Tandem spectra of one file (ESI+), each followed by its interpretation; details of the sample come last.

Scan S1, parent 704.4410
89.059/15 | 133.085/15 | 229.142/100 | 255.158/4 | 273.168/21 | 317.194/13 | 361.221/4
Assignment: C32H66NO15+; most likely C32H62O15 as [M+NH4]+. No structure assigned. It comes off at 399 s.
Structure candidates for C32H62O15 [M+NH4]+, most likely first: 0.12 O=C(O)CCCCCCCCC(=O)OCCOCCOCCOCCOCCOCCOCCOCCOCCOCCOCCO (in silico); 0.04 O=C(CCCCCCCCC(=O)OCCOCCOCCOCCOCCOCCO)OCCOCCOCCOCCOCCO (in silico); 0.84 none of these

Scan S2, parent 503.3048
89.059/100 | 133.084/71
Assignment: Fragments: 133.084 C6H13O3+, 89.059 C4H9O2+. Best structure, with high confidence: undecaethylene glycol, OCCOCCOCCOCCOCCOCCOCCOCCOCCOCCOCCO (C22H46O12, [M+H]+). Likely class: Organooxygen compounds. It comes off at 405 s.
Structure candidates for C22H46O12 [M+H]+, most likely first: 1.00 undecaethylene glycol, OCCOCCOCCOCCOCCOCCOCCOCCOCCOCCOCCO; 0.00 none of these

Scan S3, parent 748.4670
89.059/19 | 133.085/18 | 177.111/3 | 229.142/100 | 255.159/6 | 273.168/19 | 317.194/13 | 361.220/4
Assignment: C34H70NO16+; most likely C34H66O16 as [M+NH4]+. No structure assigned. It comes off at 402 s.
Structure candidates for C34H66O16 [M+NH4]+, most likely first: 0.09 O=C(O)CCCCCCCCC(=O)OCCOCCOCCOCCOCCOCCOCCOCCOCCOCCOCCOCCO (in silico); 0.07 O=C(CCCCCCCCC(=O)OCCOCCOCCOCCOCCOCCO)OCCOCCOCCOCCOCCOCCO (in silico); 0.84 none of these

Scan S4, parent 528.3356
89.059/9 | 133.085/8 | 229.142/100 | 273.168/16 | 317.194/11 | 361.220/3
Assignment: Fragment formulas: 273.168 C14H25O5+, 229.142 C12H21O4+. C24H50NO11+; most likely C24H46O11 as [M+NH4]+. No structure assigned. It comes off at 383 s.

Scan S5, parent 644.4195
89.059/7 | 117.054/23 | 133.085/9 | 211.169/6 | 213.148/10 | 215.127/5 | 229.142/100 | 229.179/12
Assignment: Peaks explained: 229.142 C12H21O4+, 117.054 C5H9O3+. C30H62NO13+; most likely C30H58O13 as [M+NH4]+. No structure assigned. It comes off at 433 s.

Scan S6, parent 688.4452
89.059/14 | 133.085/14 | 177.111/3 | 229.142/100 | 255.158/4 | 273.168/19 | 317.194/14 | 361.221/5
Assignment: Assigned ions: 317.194 C16H29O6+, 273.168 C14H25O5+, 229.142 C12H21O4+, 89.059 C4H9O2+. C32H66NO14+; most likely C32H62O14 as [M+NH4]+. No structure assigned. It comes off at 395 s.

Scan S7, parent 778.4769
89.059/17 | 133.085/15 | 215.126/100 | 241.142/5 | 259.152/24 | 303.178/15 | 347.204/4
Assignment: Fragment formulas: 303.178 C15H27O6+, 259.152 C13H23O5+, 215.126 C11H19O4+, 89.059 C4H9O2+. C35H72NO17+; most likely C35H68O17 as [M+NH4]+. No structure assigned. It comes off at 377 s.
Structure candidates for C35H68O17 [M+NH4]+, most likely first: 0.22 O=C(O)CCCCCCCC(=O)OCCOCCOCCOCCOCCOCCOCCOCCOCCOCCOCCOCCOCCO (in silico); 0.78 none of these

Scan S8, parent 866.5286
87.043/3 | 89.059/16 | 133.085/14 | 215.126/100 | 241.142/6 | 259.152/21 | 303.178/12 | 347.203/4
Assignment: Peaks explained: 303.178 C15H27O6+, 259.152 C13H23O5+, 241.142 C13H21O4+, 215.126 C11H19O4+, 133.085 C6H13O3+, 89.059 C4H9O2+. C39H80NO19+; most likely C39H76O19 as [M+NH4]+. No structure assigned. It comes off at 385 s.
Structure candidates for C39H76O19 [M+NH4]+, most likely first: 0.20 O=C(O)CCCCCCCC(=O)OCCOCCOCCOCCOCCOCCOCCOCCOCCOCCOCCOCCOCCOCCOCCO (in silico); 0.80 none of these

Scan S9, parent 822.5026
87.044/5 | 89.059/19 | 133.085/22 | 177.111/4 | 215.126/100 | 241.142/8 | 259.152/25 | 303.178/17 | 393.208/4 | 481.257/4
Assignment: Main product ions: 259.152 C13H23O5+, 215.126 C11H19O4+. C37H76NO18+; most likely C37H72O18 as [M+NH4]+. No structure assigned. It comes off at 383 s.
Structure candidates for C37H72O18 [M+NH4]+, most likely first: 0.17 O=C(O)CCCCCCCC(=O)OCCOCCOCCOCCOCCOCCOCCOCCOCCOCCOCCOCCOCCOCCO (in silico); 0.83 none of these

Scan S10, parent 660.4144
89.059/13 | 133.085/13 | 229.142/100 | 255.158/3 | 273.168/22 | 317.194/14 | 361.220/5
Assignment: C30H62NO14+; most likely C30H58O14 as [M+NH4]+. No structure assigned. It comes off at 394 s.
Structure candidates for C30H58O14 [M+NH4]+, most likely first: 0.11 O=C(CCCCCCCCC(=O)OCCOCCOCCOCCOCCO)OCCOCCOCCOCCOCCO (in silico); 0.05 O=C(O)CCCCCCCCC(=O)OCCOCCOCCOCCOCCOCCOCCOCCOCCOCCO (in silico); 0.84 none of these

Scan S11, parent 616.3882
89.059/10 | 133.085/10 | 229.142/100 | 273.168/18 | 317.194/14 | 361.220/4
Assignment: Fragment formulas: 317.194 C16H29O6+, 273.168 C14H25O5+, 229.142 C12H21O4+, 133.085 C6H13O3+, 89.059 C4H9O2+. C28H58NO13+; most likely C28H54O13 as [M+NH4]+. No structure assigned. It comes off at 390 s.
Structure candidates for C28H54O13 [M+NH4]+, most likely first: 0.09 O=C(CCCCCCCCC(=O)OCCOCCOCCOCCOCCO)OCCOCCOCCOCCO (in silico); 0.07 O=C(O)CCCCCCCCC(=O)OCCOCCOCCOCCOCCOCCOCCOCCOCCO (in silico); 0.84 none of these

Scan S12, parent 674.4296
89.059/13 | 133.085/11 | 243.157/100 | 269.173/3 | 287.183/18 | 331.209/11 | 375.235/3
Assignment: Main product ions: 331.209 C17H31O6+, 287.183 C15H27O5+, 243.157 C13H23O4+, 89.059 C4H9O2+. C31H64NO14+; most likely C31H60O14 as [M+NH4]+. No structure assigned. It comes off at 423 s.
Structure candidates for C31H60O14 [M+NH4]+, most likely first: 0.09 O=C(O)CCCCCCCCCC(=O)OCCOCCOCCOCCOCCOCCOCCOCCOCCOCCO (in silico); 0.03 O=C(CCCCCCCCCC(=O)OCCOCCOCCOCCOCCOCCO)OCCOCCOCCOCCO (in silico); 0.88 none of these

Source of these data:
Source given for the study: environmental samples
Acquired on: LTQ Orbitrap Elite
Material: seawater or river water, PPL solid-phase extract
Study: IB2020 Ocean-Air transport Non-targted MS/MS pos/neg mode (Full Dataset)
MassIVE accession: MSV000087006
